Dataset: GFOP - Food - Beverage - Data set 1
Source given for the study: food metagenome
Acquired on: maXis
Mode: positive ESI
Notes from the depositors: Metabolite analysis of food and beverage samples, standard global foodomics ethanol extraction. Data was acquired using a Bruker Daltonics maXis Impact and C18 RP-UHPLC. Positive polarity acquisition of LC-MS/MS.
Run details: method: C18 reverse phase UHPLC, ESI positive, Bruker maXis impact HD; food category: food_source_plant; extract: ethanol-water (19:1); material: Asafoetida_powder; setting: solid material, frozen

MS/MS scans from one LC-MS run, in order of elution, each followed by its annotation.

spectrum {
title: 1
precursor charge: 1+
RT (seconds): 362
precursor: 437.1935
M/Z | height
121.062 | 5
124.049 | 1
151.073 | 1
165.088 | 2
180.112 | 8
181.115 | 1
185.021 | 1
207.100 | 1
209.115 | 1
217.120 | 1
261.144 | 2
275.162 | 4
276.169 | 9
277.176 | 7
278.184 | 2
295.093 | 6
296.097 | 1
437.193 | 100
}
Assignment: C24H30NaO6+; most likely C24H30O6 as [M+Na]+. No structure assigned.
Annotated peaks: 121.062 = C6H10NaO+; 151.073 = C7H12NaO2+; 165.088 = C8H14NaO2+; 185.021 = C9H6NaO3+; 207.100 = C10H16NaO3+; 209.115 = C10H18NaO3+; 217.120 = C12H18NaO2+; 275.162 = C15H24NaO3+; 295.093 = C16H16NaO4+; 437.193 = C24H30NaO6+ (precursor)

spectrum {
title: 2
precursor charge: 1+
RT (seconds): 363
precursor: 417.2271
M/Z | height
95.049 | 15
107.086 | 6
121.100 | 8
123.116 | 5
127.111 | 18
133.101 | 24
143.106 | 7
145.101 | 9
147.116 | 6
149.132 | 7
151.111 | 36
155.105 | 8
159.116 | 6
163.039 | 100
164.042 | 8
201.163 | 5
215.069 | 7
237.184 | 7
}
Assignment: Ion formula C24H33O6+; adduct and structure open.
Annotated peaks: 95.049 = C6H7O+; 107.086 = C8H11+; 123.116 = C9H15+; 127.111 = C8H15O+; 143.106 = C8H15O2+; 145.101 = C11H13+; 147.116 = C11H15+; 149.132 = C11H17+; 151.111 = C10H15O+; 155.105 = C9H15O2+; 159.116 = C12H15+; 201.163 = C15H21+; 215.069 = C13H11O3+; 237.184 = C15H25O2+

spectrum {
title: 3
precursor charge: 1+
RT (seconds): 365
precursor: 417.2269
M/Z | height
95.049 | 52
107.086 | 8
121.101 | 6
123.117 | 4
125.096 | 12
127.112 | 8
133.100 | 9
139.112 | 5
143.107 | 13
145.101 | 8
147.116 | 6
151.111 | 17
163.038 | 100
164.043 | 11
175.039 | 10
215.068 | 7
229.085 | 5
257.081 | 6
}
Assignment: C24H33O6+; most likely C24H32O6 as [M+H]+. No structure assigned.
Possible structures for C24H32O6 [M+H]+ (probability): CC(=CCOc1ccc2ccc(=O)oc2c1)CC=CC(C)(O)CCC(O)C(C)(C)O 0.13; CC(=CC(O)CC(C)=CCOc1ccc2ccc(=O)oc2c1)CCC(O)C(C)(C)O (in silico) 0.04; none of these 0.83
Annotated peaks: 95.049 = C6H7O+; 107.086 = C8H11+; 121.101 = C9H13+; 123.117 = C9H15+; 125.096 = C8H13O+; 127.112 = C8H15O+; 139.112 = C9H15O+; 143.107 = C8H15O2+; 145.101 = C11H13+; 147.116 = C11H15+; 151.111 = C10H15O+; 175.039 = C10H7O3+; 229.085 = C14H13O3+; 257.081 = C15H13O4+

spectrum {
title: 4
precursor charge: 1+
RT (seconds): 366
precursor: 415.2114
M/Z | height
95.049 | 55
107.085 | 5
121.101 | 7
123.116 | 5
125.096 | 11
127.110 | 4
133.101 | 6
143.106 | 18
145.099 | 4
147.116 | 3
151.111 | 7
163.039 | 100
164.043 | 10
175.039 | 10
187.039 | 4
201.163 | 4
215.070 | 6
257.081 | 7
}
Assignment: Ion formula C24H31O6+; adduct and structure open.
Annotated peaks: 95.049 = C6H7O+; 107.085 = C8H11+; 121.101 = C9H13+; 123.116 = C9H15+; 125.096 = C8H13O+; 143.106 = C8H15O2+; 151.111 = C10H15O+; 175.039 = C10H7O3+; 201.163 = C15H21+; 215.070 = C13H11O3+

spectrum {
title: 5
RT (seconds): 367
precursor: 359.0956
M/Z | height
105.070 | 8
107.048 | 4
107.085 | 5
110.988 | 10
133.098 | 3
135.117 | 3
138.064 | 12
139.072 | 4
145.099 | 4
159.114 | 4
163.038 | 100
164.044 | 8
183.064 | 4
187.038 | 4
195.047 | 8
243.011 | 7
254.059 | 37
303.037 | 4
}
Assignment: No confident match or formula.

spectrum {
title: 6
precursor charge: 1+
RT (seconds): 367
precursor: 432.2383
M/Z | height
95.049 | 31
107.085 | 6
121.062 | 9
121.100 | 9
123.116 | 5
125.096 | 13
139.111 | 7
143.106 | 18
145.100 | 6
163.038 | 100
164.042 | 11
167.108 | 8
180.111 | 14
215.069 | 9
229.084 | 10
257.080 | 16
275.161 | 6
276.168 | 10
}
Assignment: C24H34NO6+; most likely C24H30O6 as [M+NH4]+. No structure assigned.
Annotated peaks: 95.049 = C6H7O+; 107.085 = C8H11+; 123.116 = C9H15+; 125.096 = C8H13O+; 139.111 = C9H15O+; 143.106 = C8H15O2+; 145.100 = C11H13+; 257.080 = C15H13O4+

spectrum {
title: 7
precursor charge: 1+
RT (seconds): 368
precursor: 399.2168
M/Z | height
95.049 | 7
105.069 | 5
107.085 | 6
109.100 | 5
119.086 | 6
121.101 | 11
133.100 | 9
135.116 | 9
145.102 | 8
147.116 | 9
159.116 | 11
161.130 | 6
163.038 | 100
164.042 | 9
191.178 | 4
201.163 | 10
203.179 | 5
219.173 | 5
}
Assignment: C24H31O5+; most likely C24H30O5 as [M+H]+. No structure assigned. Class: Coumarins and derivatives.
Possible structures for C24H30O5 [M+H]+ (probability): Gumosin, CC1(O)C=CC2C(C)(C)C(O)CCC2(C)C1COc1ccc2ccc(=O)oc2c1 0.05; C=C(C)C(CCC(C)=CCCC(C)=CCOc1ccc2ccc(=O)oc2c1)OO 0.04; CC(=CCCC(C)=CCOc1ccc2ccc(=O)oc2c1)CC=CC(C)(C)OO 0.04; none of these 0.87
Annotated peaks: 95.049 = C6H7O+; 105.069 = C8H9+; 107.085 = C8H11+; 109.100 = C8H13+; 119.086 = C9H11+; 121.101 = C9H13+; 135.116 = C10H15+; 145.102 = C11H13+; 147.116 = C11H15+; 159.116 = C12H15+; 191.178 = C14H23+; 201.163 = C15H21+; 203.179 = C15H23+; 219.173 = C15H23O+

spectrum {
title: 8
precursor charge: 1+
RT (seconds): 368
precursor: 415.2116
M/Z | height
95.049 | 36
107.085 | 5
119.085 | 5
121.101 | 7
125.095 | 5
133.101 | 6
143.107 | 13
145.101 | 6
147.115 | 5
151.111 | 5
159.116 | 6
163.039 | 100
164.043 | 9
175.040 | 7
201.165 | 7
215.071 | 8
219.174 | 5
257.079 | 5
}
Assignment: Ion formula C24H31O6+; adduct and structure open.
Annotated peaks: 95.049 = C6H7O+; 107.085 = C8H11+; 119.085 = C9H11+; 121.101 = C9H13+; 125.095 = C8H13O+; 143.107 = C8H15O2+; 145.101 = C11H13+; 151.111 = C10H15O+; 159.116 = C12H15+; 219.174 = C15H23O+

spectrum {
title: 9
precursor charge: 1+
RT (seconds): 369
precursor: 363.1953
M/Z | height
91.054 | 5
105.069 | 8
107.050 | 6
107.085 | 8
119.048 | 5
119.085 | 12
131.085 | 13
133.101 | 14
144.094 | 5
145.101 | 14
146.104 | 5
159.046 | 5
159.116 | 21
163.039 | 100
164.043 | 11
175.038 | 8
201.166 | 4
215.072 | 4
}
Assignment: Ion formula C24H27O3+; adduct and structure open.
Annotated peaks: 91.054 = C7H7+; 105.069 = C8H9+; 107.050 = C7H7O+; 107.085 = C8H11+; 119.048 = C8H7O+; 119.085 = C9H11+; 131.085 = C10H11+; 145.101 = C11H13+; 159.116 = C12H15+; 175.038 = C10H7O3+

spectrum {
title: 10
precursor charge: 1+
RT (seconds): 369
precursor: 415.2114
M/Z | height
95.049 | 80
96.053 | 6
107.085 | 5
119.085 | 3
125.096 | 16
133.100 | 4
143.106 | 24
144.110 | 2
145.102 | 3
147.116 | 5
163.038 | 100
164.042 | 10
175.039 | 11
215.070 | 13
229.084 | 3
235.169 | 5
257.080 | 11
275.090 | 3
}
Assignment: Ion formula C24H31O6+; adduct and structure open.
Annotated peaks: 95.049 = C6H7O+; 107.085 = C8H11+; 125.096 = C8H13O+; 143.106 = C8H15O2+; 147.116 = C11H15+; 175.039 = C10H7O3+; 215.070 = C13H11O3+; 235.169 = C15H23O2+; 257.080 = C15H13O4+

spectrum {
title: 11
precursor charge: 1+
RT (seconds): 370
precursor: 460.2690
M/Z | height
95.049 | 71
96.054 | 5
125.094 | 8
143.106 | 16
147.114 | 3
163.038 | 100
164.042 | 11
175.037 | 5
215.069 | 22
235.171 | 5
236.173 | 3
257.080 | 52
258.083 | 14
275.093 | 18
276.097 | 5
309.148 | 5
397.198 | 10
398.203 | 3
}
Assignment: C26H38NO6+; most likely C26H34O6 as [M+NH4]+. No structure assigned.
Annotated peaks: 95.049 = C6H7O+; 143.106 = C8H15O2+; 215.069 = C13H11O3+; 257.080 = C15H13O4+

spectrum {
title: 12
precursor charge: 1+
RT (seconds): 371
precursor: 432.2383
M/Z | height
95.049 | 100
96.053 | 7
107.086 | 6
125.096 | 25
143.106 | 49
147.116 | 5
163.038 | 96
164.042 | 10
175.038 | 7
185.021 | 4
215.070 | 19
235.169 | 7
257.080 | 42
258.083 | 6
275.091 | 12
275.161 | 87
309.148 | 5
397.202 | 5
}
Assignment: C24H34NO6+; most likely C24H30O6 as [M+NH4]+. No structure assigned.
Annotated peaks: 95.049 = C6H7O+; 107.086 = C8H11+; 125.096 = C8H13O+; 143.106 = C8H15O2+; 147.116 = C11H15+; 175.038 = C10H7O3+; 215.070 = C13H11O3+; 235.169 = C15H23O2+; 257.080 = C15H13O4+; 275.091 = C15H15O5+

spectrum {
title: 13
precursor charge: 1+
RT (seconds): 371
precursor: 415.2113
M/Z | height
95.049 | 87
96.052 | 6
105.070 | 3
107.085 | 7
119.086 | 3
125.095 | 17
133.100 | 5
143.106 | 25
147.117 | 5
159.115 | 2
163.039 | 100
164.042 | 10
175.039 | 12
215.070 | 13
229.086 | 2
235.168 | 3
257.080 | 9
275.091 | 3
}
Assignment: Ion formula C24H31O6+; adduct and structure open.
Annotated peaks: 95.049 = C6H7O+; 107.085 = C8H11+; 125.095 = C8H13O+; 143.106 = C8H15O2+; 147.117 = C11H15+; 175.039 = C10H7O3+; 215.070 = C13H11O3+; 257.080 = C15H13O4+

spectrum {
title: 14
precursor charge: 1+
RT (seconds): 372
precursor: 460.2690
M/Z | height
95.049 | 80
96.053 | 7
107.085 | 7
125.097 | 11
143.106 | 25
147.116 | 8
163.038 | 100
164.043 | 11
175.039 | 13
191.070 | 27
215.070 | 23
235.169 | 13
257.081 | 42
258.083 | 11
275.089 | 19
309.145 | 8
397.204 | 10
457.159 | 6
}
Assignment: C26H38NO6+; most likely C26H34O6 as [M+NH4]+. No structure assigned.
Annotated peaks: 95.049 = C6H7O+; 107.085 = C8H11+; 143.106 = C8H15O2+; 147.116 = C11H15+; 175.039 = C10H7O3+; 191.070 = C11H11O3+; 215.070 = C13H11O3+; 235.169 = C15H23O2+; 257.081 = C15H13O4+

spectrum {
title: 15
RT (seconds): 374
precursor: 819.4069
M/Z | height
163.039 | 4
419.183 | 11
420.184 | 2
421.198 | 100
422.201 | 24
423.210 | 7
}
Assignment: Unassigned.

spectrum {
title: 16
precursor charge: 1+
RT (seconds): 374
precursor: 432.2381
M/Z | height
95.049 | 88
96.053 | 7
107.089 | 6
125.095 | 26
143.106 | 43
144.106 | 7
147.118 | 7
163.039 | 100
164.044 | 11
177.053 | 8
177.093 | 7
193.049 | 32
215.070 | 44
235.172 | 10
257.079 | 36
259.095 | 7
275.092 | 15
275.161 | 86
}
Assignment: C24H34NO6+; most likely C24H30O6 as [M+NH4]+. No structure assigned.
Annotated peaks: 95.049 = C6H7O+; 125.095 = C8H13O+; 143.106 = C8H15O2+; 193.049 = C10H9O4+; 215.070 = C13H11O3+; 257.079 = C15H13O4+; 259.095 = C15H15O4+

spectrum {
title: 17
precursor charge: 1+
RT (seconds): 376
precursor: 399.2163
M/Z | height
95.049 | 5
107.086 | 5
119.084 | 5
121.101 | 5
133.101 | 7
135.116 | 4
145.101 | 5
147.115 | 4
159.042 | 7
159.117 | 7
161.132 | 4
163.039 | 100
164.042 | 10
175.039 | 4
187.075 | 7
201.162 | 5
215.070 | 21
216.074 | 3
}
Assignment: C24H31O5+; most likely C24H30O5 as [M+H]+. No structure assigned.
Possible structures for C24H30O5 [M+H]+ (probability): Gumosin, CC1(O)C=CC2C(C)(C)C(O)CCC2(C)C1COc1ccc2ccc(=O)oc2c1 0.05; C=C(C)C(CCC(C)=CCCC(C)=CCOc1ccc2ccc(=O)oc2c1)OO 0.04; CC(=CCCC(C)=CCOc1ccc2ccc(=O)oc2c1)CC=CC(C)(C)OO 0.04; none of these 0.87
Annotated peaks: 95.049 = C6H7O+; 107.086 = C8H11+; 119.084 = C9H11+; 121.101 = C9H13+; 145.101 = C11H13+; 159.117 = C12H15+; 187.075 = C12H11O2+; 215.070 = C13H11O3+

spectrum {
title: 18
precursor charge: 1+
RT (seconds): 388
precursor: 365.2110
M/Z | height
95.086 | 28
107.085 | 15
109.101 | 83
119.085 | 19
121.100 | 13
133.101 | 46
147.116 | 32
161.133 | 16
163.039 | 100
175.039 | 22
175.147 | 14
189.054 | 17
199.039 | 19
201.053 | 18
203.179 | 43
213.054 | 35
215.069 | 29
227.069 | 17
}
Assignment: Level 2: 7-[(6-hydroxy-5,5,8a-trimethyl-2-methylidene-3,4,4a,6,7,8-hexahydro-1H-naphthalen-1-yl)methoxy]chromen-2-one | C24H30O4 | [M+H-H2O]+ | C=C1CCC2C(C)(C)C(O)CCC2(C)C1COc1ccc2ccc(=O)oc2c1 Isomers are not excluded. (Coumarins and derivatives).
Annotated peaks: 95.086 = C7H11+; 107.085 = C8H11+; 109.101 = C8H13+; 119.085 = C9H11+; 121.100 = C9H13+; 147.116 = C11H15+; 161.133 = C12H17+; 175.039 = C10H7O3+ from *COc1ccc2ccc(=O)oc2c1; 175.147 = C13H19+; 189.054 = C11H9O3+; 199.039 = C12H7O3+; 201.053 = C12H9O3+; 203.179 = C15H23+; 213.054 = C13H9O3+; 215.069 = C13H11O3+; 227.069 = C14H11O3+

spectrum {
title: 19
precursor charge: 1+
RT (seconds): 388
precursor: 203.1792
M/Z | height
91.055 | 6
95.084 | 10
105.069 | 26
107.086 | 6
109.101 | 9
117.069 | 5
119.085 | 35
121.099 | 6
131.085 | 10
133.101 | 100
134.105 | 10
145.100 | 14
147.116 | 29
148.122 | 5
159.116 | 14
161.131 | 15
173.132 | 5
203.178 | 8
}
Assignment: Ion formula C15H23+; adduct and structure open.
Annotated peaks: 91.055 = C7H7+; 95.084 = C7H11+; 105.069 = C8H9+ (C7H14 lost); 107.086 = C8H11+ (C7H12 lost); 109.101 = C8H13+ (C7H10 lost); 117.069 = C9H9+ (C6H14 lost); 119.085 = C9H11+ (C6H12 lost); 131.085 = C10H11+ (C5H12 lost); 145.100 = C11H13+ (C4H10 lost); 147.116 = C11H15+ (C4H8 lost); 159.116 = C12H15+ (C3H8 lost); 173.132 = C13H17+ (C2H6 lost); 203.178 = C15H23+ (precursor)

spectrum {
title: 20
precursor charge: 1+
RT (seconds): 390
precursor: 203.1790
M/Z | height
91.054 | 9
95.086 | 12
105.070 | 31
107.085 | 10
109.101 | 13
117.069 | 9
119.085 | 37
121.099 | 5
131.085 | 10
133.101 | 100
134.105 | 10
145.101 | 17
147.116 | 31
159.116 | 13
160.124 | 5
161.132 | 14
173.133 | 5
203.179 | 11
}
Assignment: Ion formula C15H23+; adduct and structure open. Co-elutes with 18, which gives this ion as a fragment: possibly formed in the source.
Annotated peaks: 91.054 = C7H7+; 95.086 = C7H11+; 105.070 = C8H9+ (C7H14 lost); 107.085 = C8H11+ (C7H12 lost); 109.101 = C8H13+ (C7H10 lost); 117.069 = C9H9+ (C6H14 lost); 119.085 = C9H11+ (C6H12 lost); 131.085 = C10H11+ (C5H12 lost); 145.101 = C11H13+ (C4H10 lost); 147.116 = C11H15+ (C4H8 lost); 159.116 = C12H15+ (C3H8 lost); 161.132 = C12H17+ (C3H6 lost); 203.179 = C15H23+ (precursor)
